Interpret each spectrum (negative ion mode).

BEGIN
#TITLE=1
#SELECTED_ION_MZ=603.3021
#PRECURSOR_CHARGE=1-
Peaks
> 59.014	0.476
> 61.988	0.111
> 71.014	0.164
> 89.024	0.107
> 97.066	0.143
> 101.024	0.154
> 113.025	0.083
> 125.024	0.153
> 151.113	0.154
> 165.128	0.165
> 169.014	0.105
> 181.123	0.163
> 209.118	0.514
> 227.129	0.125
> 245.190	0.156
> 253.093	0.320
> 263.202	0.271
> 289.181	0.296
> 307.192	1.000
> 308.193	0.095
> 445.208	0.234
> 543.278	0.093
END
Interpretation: Ion formula C29H47O13-; adduct and structure open. Energy setting: 27.5.
Peak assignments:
59.014 C2H3O2-
71.014 C3H3O2-
89.024 C3H5O3-
97.066 C6H9O-
101.024 C4H5O3-
113.025 C5H5O3-
125.024 C6H5O3-
151.113 C10H15O-
165.128 C11H17O-
169.014 C7H5O5-
181.123 C11H17O2-
209.118 C12H17O3-
227.129 C12H19O4-
253.093 C9H17O8-
263.202 C17H27O2-
289.181 C18H25O3-
307.192 C18H27O4-
445.208 C21H33O10-

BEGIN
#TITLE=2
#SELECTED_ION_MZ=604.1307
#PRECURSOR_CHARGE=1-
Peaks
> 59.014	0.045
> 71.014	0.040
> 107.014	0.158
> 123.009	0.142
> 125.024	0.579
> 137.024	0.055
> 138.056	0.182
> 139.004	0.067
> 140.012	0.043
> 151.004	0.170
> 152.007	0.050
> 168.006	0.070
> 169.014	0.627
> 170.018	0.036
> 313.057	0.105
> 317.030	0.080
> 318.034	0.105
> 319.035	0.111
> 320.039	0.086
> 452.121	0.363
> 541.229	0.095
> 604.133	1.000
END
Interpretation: Tentative composition C27H26NO15-. Energy setting: 27.5.
Peak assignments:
59.014 C2H3O2-
71.014 C3H3O2-
125.024 C6H5O3-
137.024 C7H5O3-
138.056 C7H8NO2-
168.006 C7H4O5-•
169.014 C7H5O5-
313.057 C13H13O9-
317.030 C15H9O8-
320.039 C11H12O11-•
452.121 C20H22NO11-
604.133 precursor

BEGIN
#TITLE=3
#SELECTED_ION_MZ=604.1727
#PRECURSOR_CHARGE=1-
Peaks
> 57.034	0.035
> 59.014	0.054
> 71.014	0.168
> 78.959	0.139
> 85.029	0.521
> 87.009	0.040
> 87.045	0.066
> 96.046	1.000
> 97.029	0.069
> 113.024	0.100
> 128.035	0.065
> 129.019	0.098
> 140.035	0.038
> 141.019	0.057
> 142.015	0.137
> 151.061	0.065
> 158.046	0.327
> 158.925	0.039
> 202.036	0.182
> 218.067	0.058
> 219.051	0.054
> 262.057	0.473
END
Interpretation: Ion formula C21H34NO19-; adduct and structure open. Energy setting: 27.5.
Peak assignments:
59.014 C2H3O2-
71.014 C3H3O2-
85.029 C4H5O2-
87.009 C3H3O3-
87.045 C4H7O2-
96.046 C5H6NO-
97.029 C5H5O2-
113.024 C5H5O3-
128.035 C5H6NO3-
129.019 C5H5O4-
141.019 C6H5O4-
142.015 C5H4NO4-
151.061 C5H11O5-
158.046 C6H8NO4-
202.036 C7H8NO6-
218.067 C8H12NO6-
219.051 C8H11O7-
262.057 C9H12NO8-

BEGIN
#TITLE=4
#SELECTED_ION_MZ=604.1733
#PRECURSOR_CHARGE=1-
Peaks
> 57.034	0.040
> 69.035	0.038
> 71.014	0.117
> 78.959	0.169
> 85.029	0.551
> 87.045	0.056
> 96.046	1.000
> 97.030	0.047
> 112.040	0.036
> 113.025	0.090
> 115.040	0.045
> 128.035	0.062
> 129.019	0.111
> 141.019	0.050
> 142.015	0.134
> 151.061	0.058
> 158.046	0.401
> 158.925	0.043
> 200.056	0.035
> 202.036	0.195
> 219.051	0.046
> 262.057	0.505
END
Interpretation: Ion formula C21H34NO19-; adduct and structure open. Energy setting: 27.5.
Peak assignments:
57.034 C3H5O-
71.014 C3H3O2-
85.029 C4H5O2-
87.045 C4H7O2-
96.046 C5H6NO-
97.030 C5H5O2-
113.025 C5H5O3-
115.040 C5H7O3-
128.035 C5H6NO3-
129.019 C5H5O4-
141.019 C6H5O4-
142.015 C5H4NO4-
151.061 C5H11O5-
158.046 C6H8NO4-
202.036 C7H8NO6-
219.051 C8H11O7-
262.057 C9H12NO8-

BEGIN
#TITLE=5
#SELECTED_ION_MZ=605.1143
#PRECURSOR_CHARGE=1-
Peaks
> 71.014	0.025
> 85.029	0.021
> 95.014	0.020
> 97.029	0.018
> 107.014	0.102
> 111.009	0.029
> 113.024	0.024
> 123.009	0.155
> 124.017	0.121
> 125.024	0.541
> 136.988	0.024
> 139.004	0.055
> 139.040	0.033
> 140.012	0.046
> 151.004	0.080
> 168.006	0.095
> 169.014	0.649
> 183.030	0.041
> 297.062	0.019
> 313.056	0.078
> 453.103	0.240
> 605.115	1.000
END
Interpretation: C27H25O16-; most likely C27H26O16 as [M-H]-. No structure assigned. Energy setting: 27.5.
Peak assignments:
111.009 C5H3O3-
124.017 C6H4O3-•
125.024 C6H5O3-
139.040 C7H7O3-
168.006 C7H4O5-•
169.014 C7H5O5-
183.030 C8H7O5-
453.103 C20H21O12-
605.115 precursor

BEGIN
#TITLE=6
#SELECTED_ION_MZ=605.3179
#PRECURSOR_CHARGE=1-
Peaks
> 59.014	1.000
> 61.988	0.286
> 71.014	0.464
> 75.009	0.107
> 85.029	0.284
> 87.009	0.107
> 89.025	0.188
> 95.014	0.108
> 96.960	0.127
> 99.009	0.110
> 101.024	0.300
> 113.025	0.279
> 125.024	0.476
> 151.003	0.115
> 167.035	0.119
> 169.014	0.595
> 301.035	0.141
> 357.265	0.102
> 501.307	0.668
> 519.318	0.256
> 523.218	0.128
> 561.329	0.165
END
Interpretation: Ion formula C29H49O13-; adduct and structure open. Energy setting: 27.5.
Peak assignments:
59.014 C2H3O2-
71.014 C3H3O2-
75.009 C2H3O3-
85.029 C4H5O2-
87.009 C3H3O3-
89.025 C3H5O3-
95.014 C5H3O2-
99.009 C4H3O3-
101.024 C4H5O3-
113.025 C5H5O3-
125.024 C6H5O3-
167.035 C8H7O4-
169.014 C7H5O5-
357.265 C20H37O5-
501.307 C26H45O9-
519.318 C26H47O10- loss of C3H2O3
561.329 C28H49O11- loss of CO2

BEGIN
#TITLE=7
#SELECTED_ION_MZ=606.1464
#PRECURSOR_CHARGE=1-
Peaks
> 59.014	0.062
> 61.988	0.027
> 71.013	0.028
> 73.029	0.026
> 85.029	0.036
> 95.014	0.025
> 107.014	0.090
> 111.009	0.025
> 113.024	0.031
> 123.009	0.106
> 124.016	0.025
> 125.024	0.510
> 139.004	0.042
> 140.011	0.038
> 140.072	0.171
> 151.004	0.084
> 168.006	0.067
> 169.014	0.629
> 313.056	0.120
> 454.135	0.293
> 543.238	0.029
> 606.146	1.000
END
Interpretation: Best formula C27H29NO15 as [M-H]-; not identified further. Energy setting: 27.5.
Peak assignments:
59.014 C2H3O2-
71.013 C3H3O2-
73.029 C3H5O2-
85.029 C4H5O2-
113.024 C5H5O3-
125.024 C6H5O3-
140.072 C7H10NO2-
168.006 C7H4O5-•
169.014 C7H5O5-
313.056 C13H13O9-
454.135 C20H24NO11-
606.146 precursor

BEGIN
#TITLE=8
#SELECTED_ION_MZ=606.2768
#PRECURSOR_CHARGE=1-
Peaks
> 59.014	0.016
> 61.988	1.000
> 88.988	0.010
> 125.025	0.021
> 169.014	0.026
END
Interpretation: Level 4: C27H44NO14-. Energy setting: 27.5.

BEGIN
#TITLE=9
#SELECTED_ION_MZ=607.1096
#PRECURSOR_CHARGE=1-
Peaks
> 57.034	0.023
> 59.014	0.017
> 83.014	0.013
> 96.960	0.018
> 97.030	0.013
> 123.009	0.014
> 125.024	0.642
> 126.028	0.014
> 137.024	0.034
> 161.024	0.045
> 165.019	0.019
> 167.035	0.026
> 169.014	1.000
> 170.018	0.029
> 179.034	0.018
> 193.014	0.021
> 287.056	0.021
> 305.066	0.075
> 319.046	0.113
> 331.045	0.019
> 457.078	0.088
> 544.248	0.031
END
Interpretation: C30H23O14-; most likely C30H24O14 as [M-H]-. No structure assigned. Energy setting: 27.5.
Peak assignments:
125.024 C6H5O3-
161.024 C9H5O3-
169.014 C7H5O5-
305.066 C15H13O7-
319.046 C15H11O8-
457.078 C22H17O11-

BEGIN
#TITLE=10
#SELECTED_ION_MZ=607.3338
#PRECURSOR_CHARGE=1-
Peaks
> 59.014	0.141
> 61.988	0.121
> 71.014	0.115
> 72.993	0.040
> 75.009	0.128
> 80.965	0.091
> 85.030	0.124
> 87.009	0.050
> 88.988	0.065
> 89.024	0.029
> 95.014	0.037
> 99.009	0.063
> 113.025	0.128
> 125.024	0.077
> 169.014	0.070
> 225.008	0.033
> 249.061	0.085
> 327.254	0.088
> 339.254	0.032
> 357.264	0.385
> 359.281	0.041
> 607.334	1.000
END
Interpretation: Precursor ion composition C29H51O13-; no structure assigned. Energy setting: 27.5.
Peak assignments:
59.014 C2H3O2-
71.014 C3H3O2-
72.993 C2HO3-
75.009 C2H3O3-
85.030 C4H5O2-
87.009 C3H3O3-
88.988 C2HO4-
89.024 C3H5O3-
95.014 C5H3O2-
99.009 C4H3O3-
113.025 C5H5O3-
125.024 C6H5O3-
169.014 C7H5O5-
249.061 C9H13O8-
327.254 C19H35O4-
339.254 C20H35O4-
357.264 C20H37O5-
359.281 C20H39O5-
607.334 precursor

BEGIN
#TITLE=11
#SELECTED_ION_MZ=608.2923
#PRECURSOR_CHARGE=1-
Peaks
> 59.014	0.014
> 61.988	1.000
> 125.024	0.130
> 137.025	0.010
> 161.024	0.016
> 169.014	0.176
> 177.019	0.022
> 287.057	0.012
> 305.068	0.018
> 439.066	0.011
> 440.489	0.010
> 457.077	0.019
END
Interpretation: Level 4: C27H46NO14-. Energy setting: 27.5.
Peak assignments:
125.024 C6H5O3-
169.014 C7H5O5-

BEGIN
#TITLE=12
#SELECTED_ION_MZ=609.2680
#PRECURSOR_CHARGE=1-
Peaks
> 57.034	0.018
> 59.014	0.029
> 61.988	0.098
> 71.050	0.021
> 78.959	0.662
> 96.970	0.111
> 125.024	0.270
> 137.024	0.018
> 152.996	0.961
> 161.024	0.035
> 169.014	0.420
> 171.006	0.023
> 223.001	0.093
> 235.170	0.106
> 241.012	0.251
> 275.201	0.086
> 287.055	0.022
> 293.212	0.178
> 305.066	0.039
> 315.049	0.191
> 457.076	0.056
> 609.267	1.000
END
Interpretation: Ion formula C27H46O13P-; adduct and structure open. Likely class: Glycerophospholipids. Energy setting: 27.5.
Peak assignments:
78.959 O3P-
96.970 H2O4P-
125.024 C6H5O3-
152.996 C3H6O5P-
169.014 C7H5O5-
223.001 C6H8O7P-
235.170 C15H23O2-
241.012 C6H10O8P-
275.201 C18H27O2-
293.212 C18H29O3-
315.049 C9H16O10P-
609.267 precursor

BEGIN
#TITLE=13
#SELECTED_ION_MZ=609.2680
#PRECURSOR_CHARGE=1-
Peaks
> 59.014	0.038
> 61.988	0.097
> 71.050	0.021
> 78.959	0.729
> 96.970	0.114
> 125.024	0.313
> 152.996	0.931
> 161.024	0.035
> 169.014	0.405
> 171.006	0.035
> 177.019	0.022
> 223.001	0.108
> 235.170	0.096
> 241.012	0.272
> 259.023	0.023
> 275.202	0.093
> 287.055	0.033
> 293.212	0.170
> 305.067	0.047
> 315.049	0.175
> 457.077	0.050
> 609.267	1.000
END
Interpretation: Ion formula C27H46O13P-; adduct and structure open. Energy setting: 27.5.
Peak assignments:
59.014 C2H3O2-
78.959 O3P-
96.970 H2O4P-
125.024 C6H5O3-
152.996 C3H6O5P-
169.014 C7H5O5-
223.001 C6H8O7P-
235.170 C15H23O2-
241.012 C6H10O8P-
275.202 C18H27O2-
293.212 C18H29O3-
305.067 C15H13O7-
315.049 C9H16O10P-
609.267 precursor

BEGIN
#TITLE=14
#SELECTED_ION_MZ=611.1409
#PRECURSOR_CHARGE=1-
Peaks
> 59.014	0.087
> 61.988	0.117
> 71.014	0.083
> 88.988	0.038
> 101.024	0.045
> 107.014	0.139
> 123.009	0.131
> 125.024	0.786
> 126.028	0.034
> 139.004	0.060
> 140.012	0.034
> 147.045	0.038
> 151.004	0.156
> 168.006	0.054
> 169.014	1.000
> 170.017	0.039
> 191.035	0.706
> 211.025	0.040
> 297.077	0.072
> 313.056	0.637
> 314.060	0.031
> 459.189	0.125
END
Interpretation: Ion formula C30H27O14-; adduct and structure open. Energy setting: 27.5.
Peak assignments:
59.014 C2H3O2-
71.014 C3H3O2-
101.024 C4H5O3-
125.024 C6H5O3-
169.014 C7H5O5-
191.035 C10H7O4-
211.025 C9H7O6-
297.077 C17H13O5-
313.056 C13H13O9-

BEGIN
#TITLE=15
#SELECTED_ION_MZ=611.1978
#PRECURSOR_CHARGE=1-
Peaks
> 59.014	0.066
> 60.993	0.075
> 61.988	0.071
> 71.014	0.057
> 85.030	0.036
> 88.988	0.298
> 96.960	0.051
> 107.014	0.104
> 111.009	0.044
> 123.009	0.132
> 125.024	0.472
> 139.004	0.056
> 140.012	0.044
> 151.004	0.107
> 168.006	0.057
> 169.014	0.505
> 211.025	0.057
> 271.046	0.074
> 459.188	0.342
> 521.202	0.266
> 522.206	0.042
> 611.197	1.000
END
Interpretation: Ion formula C28H35O15-; adduct and structure open. Energy setting: 27.5.
Peak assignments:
59.014 C2H3O2-
60.993 CHO3-
71.014 C3H3O2-
85.030 C4H5O2-
88.988 C2HO4-
111.009 C5H3O3-
125.024 C6H5O3-
168.006 C7H4O5-•
169.014 C7H5O5-
211.025 C9H7O6-
271.046 C11H11O8-
459.188 C21H31O11-
521.202 C26H33O11- loss of C2H2O4
611.197 precursor

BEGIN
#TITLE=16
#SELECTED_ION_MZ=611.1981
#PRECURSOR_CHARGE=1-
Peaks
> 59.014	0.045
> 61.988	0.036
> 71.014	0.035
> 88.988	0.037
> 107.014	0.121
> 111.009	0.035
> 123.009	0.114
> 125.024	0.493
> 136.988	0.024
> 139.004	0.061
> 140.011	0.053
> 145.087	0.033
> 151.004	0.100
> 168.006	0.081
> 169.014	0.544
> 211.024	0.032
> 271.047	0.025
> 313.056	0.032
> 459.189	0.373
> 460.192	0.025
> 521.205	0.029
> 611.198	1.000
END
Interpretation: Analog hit: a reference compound | CCCCC(OC1OC(COC(=O)c2cc(O)c(O)c(O)c2)C(OC(=O)c2cc(O)c(O)c(O)c2)C(O)C1O)C(C)CC(=O)O | [M-H]- | delta -27.9949 | -CO. (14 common, 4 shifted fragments) That gives C28H36O15 ([M-H]-). The link is tentative. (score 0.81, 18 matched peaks). Energy setting: 27.5.
Peak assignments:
59.014 C2H3O2-
111.009 C5H3O3-
125.024 C6H5O3-
168.006 C7H4O5-•
169.014 C7H5O5-
211.024 C9H7O6-
271.047 C11H11O8-
313.056 C13H13O9-
459.189 C21H31O11-
611.198 precursor

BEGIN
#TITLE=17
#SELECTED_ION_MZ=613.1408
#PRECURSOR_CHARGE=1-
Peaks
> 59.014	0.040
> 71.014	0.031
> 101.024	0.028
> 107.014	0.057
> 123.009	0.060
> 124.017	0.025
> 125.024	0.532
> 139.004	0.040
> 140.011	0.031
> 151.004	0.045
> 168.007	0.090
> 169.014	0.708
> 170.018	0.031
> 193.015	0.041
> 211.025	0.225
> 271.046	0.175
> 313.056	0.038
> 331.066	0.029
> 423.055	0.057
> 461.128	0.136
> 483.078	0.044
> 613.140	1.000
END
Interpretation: C26H29O17-; most likely C26H30O17 as [M-H]-. No structure assigned. Energy setting: 27.5.
Peak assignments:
59.014 C2H3O2-
71.014 C3H3O2-
125.024 C6H5O3-
168.007 C7H4O5-•
169.014 C7H5O5-
193.015 C9H5O5-
211.025 C9H7O6-
271.046 C11H11O8-
313.056 C13H13O9-
483.078 C20H19O14-
613.140 precursor

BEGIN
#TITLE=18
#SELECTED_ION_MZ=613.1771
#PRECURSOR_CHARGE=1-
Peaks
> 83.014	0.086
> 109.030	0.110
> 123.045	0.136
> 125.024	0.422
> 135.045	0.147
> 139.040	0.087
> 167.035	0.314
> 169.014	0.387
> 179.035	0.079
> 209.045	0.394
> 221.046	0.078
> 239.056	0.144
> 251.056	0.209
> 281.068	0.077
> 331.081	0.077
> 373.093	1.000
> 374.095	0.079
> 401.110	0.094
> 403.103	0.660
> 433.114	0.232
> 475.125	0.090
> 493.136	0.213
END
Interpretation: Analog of 1-[2,4,6-Trihydroxy-3,5-bis(beta-D-glucopyranosyl)phenyl]-3-phenyl-1-propanone (O=C(CCc1ccccc1)c1c(O)c(C2OC(CO)C(O)C(O)C2O)c(O)c(C2OC(CO)C(O)C(O)C2O)c1O); mass difference +31.9898, +O2. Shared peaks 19, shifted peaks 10. Formula C27H34O16, [M-H]-. The link is tentative. Energy setting: 27.5.
Peak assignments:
83.014 C4H3O2-
109.030 C6H5O2-
123.045 C7H7O2-
125.024 C6H5O3-
135.045 C8H7O2-
139.040 C7H7O3-
167.035 C8H7O4-
169.014 C7H5O5-
179.035 C9H7O4-
209.045 C10H9O5-
239.056 C11H11O6-
373.093 C19H17O8-
403.103 C20H19O9-
433.114 C21H21O10-
475.125 C23H23O11-
493.136 C23H25O12-

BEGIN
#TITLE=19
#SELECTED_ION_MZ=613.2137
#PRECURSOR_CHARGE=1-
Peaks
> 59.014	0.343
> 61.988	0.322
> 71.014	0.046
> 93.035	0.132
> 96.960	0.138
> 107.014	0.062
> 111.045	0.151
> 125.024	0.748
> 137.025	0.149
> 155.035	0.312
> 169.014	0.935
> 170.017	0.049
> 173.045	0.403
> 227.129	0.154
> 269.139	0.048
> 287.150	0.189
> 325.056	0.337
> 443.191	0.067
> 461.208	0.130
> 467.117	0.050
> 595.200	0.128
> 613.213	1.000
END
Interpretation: Ion formula C28H37O15-; adduct and structure open. Energy setting: 27.5.
Peak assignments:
59.014 C2H3O2-
71.014 C3H3O2-
93.035 C6H5O-
111.045 C6H7O2-
125.024 C6H5O3-
137.025 C7H5O3-
155.035 C7H7O4-
169.014 C7H5O5-
173.045 C7H9O5-
227.129 C12H19O4-
287.150 C14H23O6-
613.213 precursor

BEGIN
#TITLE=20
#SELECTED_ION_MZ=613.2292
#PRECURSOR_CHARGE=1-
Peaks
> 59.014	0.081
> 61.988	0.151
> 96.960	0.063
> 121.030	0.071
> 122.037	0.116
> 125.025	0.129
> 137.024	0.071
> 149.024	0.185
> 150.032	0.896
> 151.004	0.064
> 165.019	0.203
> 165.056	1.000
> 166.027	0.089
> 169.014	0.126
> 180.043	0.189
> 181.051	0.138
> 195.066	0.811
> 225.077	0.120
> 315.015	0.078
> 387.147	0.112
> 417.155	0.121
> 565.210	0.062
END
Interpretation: Ion formula C32H37O12-; adduct and structure open. Likely class: Furanoid lignans. Energy setting: 27.5.
Peak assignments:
59.014 C2H3O2-
121.030 C7H5O2-
122.037 C7H6O2-•
125.025 C6H5O3-
137.024 C7H5O3-
149.024 C8H5O3-
150.032 C8H6O3-•
165.019 C8H5O4-
165.056 C9H9O3-
169.014 C7H5O5-
180.043 C9H8O4-•
181.051 C9H9O4-
195.066 C10H11O4-
225.077 C11H13O5-
417.155 C22H25O8-
565.210 C31H33O10- loss of CH4O2

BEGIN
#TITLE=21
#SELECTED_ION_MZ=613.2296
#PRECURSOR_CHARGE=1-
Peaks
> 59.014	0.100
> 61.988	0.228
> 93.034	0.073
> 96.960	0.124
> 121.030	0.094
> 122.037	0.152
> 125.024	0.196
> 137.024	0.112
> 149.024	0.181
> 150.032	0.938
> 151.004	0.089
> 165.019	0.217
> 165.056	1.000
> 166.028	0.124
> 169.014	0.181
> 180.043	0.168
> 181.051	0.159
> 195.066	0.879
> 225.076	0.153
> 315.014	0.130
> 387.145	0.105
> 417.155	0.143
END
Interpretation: Ion formula C32H37O12-; adduct and structure open. Likely class: Furanoid lignans. Energy setting: 27.5.
Peak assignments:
59.014 C2H3O2-
93.034 C6H5O-
121.030 C7H5O2-
122.037 C7H6O2-•
125.024 C6H5O3-
137.024 C7H5O3-
149.024 C8H5O3-
150.032 C8H6O3-•
165.019 C8H5O4-
165.056 C9H9O3-
166.028 C8H6O4-•
169.014 C7H5O5-
180.043 C9H8O4-•
181.051 C9H9O4-
195.066 C10H11O4-
225.076 C11H13O5-
387.145 C21H23O7-
417.155 C22H25O8-

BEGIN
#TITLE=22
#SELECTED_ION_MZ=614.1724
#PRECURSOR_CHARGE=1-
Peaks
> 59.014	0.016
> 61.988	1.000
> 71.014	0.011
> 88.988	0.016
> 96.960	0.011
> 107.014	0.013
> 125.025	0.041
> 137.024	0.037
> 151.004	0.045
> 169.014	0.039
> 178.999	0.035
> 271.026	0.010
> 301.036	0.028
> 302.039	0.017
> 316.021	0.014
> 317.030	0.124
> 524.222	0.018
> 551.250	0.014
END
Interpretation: Formula only (level 4): ion C26H32NO16-; adduct uncertain. Energy setting: 27.5.
Peak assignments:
125.025 C6H5O3-
317.030 C15H9O8-

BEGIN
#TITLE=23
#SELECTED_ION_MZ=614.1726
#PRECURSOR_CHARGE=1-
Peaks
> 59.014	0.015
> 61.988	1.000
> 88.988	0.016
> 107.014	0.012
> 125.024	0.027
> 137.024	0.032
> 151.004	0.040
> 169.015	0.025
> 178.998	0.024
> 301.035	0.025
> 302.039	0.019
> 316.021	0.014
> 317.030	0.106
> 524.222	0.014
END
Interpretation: Level 4: C26H32NO16-. Energy setting: 27.5.
Peak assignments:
317.030 C15H9O8-

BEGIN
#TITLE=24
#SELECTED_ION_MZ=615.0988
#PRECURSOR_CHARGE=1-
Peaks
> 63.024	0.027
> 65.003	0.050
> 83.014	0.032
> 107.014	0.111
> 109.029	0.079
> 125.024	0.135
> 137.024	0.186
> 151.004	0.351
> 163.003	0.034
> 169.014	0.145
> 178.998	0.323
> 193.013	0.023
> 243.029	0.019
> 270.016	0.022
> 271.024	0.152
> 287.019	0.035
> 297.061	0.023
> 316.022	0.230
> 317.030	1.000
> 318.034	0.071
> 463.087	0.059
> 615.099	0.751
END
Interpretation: Level 2: Gallomyricitrin | C28H24O16 | [M-H]- | CC1OC(Oc2c(-c3cc(O)c(O)c(O)c3)oc3cc(O)cc(O)c3c2=O)C(OC(=O)c2cc(O)c(O)c(O)c2)C(O)C1O Regioisomers cannot be ruled out by MS2. (Phenylpropanoids and polyketides > Flavonoids). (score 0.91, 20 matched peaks). Energy setting: 27.5.
Peak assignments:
63.024 C5H3-
65.003 C4HO-
83.014 C4H3O2-
109.029 C6H5O2-
125.024 C6H5O3-
137.024 C7H5O3-
169.014 C7H5O5-
316.022 C15H8O8-•
317.030 C15H9O8-
615.099 precursor

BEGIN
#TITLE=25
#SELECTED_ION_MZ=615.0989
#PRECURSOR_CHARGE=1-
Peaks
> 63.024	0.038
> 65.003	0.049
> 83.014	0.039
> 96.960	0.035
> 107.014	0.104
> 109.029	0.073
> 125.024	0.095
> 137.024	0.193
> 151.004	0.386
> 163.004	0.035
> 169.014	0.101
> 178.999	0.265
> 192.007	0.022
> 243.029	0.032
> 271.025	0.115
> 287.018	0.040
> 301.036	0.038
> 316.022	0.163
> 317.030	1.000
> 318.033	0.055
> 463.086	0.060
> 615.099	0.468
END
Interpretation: Gallomyricitrin, C28H24O16, [M-H]-, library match (level 2). SMILES CC1OC(Oc2c(-c3cc(O)c(O)c(O)c3)oc3cc(O)cc(O)c3c2=O)C(OC(=O)c2cc(O)c(O)c(O)c2)C(O)C1O Isomers are not excluded. Energy setting: 27.5.
Peak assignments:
63.024 C5H3-
65.003 C4HO-
83.014 C4H3O2-
109.029 C6H5O2-
125.024 C6H5O3-
137.024 C7H5O3-
169.014 C7H5O5-
316.022 C15H8O8-•
317.030 C15H9O8-
615.099 precursor

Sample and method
Study organism: Calliandra haematocephala
MS platform: Q Exactive
Study: Reference metabolome of Calliandra haematocephala, several tissues, redundant spectra removed
